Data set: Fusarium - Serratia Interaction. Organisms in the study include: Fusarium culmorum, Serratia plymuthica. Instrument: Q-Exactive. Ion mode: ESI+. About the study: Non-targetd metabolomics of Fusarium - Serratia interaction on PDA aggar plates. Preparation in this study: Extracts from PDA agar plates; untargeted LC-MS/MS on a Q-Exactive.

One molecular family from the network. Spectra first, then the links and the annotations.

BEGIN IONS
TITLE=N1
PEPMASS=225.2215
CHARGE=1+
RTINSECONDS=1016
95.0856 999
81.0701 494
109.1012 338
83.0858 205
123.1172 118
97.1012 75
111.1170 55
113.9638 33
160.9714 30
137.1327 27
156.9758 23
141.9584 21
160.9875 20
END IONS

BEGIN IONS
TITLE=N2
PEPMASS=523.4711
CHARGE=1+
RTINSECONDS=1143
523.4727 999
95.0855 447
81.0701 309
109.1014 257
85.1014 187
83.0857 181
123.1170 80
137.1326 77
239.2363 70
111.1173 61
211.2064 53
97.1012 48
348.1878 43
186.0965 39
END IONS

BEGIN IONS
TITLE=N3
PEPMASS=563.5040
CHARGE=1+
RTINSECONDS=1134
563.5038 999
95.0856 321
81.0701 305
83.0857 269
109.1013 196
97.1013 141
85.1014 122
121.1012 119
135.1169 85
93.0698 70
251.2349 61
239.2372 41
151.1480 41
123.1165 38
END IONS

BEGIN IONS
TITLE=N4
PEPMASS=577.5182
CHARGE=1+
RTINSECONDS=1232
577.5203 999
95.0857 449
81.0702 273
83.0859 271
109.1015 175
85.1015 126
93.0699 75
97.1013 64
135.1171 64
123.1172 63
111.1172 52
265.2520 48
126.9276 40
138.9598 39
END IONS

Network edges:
N4 vs N3: delta m/z 14.0143, +CH2
N4 vs N2: delta m/z 54.0472, +C4H6
N2 vs N1: delta m/z 298.2495, +C18H34O3

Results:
N3: Fragments: 109.1013 C8H13+, 95.0856 C7H11+, 83.0857 C6H11+, 81.0701 C6H9+. C36H67O4+; most likely C36H68O5 as [M+H-H2O]+. No structure assigned. Likely class: Glycerolipids. (p = 0.92)
N4: The ion is C37H69O4+.
N2: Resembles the [M+H-H2O]+ spectrum of DG 32:0 (m/z 551.5034); the precursor differs by -C2H4. 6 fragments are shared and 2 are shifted. Ion formula C33H63O4+. The link is tentative.
N1: The ion is C15H29O+.
